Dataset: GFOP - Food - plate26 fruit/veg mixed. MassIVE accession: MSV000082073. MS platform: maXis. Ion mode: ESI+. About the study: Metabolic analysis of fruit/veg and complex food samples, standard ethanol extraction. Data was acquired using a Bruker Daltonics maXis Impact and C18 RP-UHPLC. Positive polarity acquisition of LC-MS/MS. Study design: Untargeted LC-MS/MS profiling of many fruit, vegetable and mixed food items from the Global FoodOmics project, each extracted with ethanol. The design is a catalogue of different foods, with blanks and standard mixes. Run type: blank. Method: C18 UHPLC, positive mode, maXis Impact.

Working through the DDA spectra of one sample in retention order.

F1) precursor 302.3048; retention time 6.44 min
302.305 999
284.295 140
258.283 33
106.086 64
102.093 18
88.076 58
Composition C18H40NO2+; not identified further.
Annotated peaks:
- 284.295 = C18H38NO+ loss of H2O
- 302.305 = precursor

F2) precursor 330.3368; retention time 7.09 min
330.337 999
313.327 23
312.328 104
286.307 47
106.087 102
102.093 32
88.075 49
Composition C20H44NO2+; not identified further. Class: Fatty Acyls.
Annotated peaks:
- 286.307 = C18H40NO+ loss of C2H4O
- 312.328 = C20H42NO+ loss of H2O
- 330.337 = precursor

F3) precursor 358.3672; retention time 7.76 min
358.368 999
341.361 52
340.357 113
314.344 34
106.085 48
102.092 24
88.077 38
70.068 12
Composition C22H48NO2+; not identified further.
Annotated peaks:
- 314.344 = C20H44NO+ loss of C2H4O
- 340.357 = C22H46NO+ loss of H2O
- 358.368 = precursor

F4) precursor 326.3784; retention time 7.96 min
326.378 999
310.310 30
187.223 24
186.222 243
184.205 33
Composition C22H48N+; not identified further. Class: Organonitrogen compounds.
Annotated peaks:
- 184.205 = C12H26N+ loss of C10H22
- 186.222 = C12H28N+ loss of C10H20
- 326.378 = precursor

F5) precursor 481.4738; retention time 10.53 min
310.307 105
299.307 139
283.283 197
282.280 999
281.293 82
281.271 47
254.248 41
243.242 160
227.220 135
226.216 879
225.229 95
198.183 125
Ion C30H61N2O2+, likely [M+H]+ of C30H60N2O2; structure open.
Possible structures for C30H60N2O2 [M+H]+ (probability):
- CCCCCCCCCCCCCCCC(=O)NCCNC(=O)CCCCCCCCCCC (in silico): 18%
- not listed: 82%
Annotated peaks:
- 198.183 = C12H24NO+
- 226.216 = C14H28NO+
- 243.242 = C14H31N2O+
- 254.248 = C16H32NO+
- 281.293 = C18H37N2+
- 282.280 = C18H36NO+ loss of C12H25NO
- 299.307 = C18H39N2O+ loss of C12H22O
- 310.307 = C20H40NO+ loss of C10H21NO

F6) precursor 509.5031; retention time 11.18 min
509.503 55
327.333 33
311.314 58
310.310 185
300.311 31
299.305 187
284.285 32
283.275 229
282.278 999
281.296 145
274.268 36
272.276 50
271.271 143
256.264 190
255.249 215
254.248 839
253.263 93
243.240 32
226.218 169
Ion C32H65N2O2+, likely [M+H]+ of C32H64N2O2; structure open. Class: Fatty Acyls.
Possible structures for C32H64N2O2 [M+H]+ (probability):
- N-[2-(tetradecanoylamino)ethyl]hexadecanamide, CCCCCCCCCCCCCCCC(=O)NCCNC(=O)CCCCCCCCCCCCC: 50%
- not listed: 50%
Annotated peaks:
- 226.218 = C14H28NO+
- 253.263 = C16H33N2+
- 254.248 = C16H32NO+
- 256.264 = C16H34NO+
- 271.271 = C16H35N2O+
- 281.296 = C18H37N2+
- 282.278 = C18H36NO+
- 283.275 = C17H35N2O+
- 299.305 = C18H39N2O+
- 310.310 = C20H40NO+ loss of C12H25NO
- 509.503 = precursor

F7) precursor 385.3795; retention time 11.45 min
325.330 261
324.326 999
Ion C23H49N2O2+, likely [M+H]+ of C23H48N2O2; structure open.
Possible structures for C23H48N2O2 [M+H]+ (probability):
- N,N-dimethyl-3-(octadecanoylamino)propan-1-amine oxide, CCCCCCCCCCCCCCCCCC(=O)NCCC[N+](C)(C)[O-]: 21%
- not listed: 79%
Annotated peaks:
- 324.326 = C21H42NO+ loss of C2H7NO
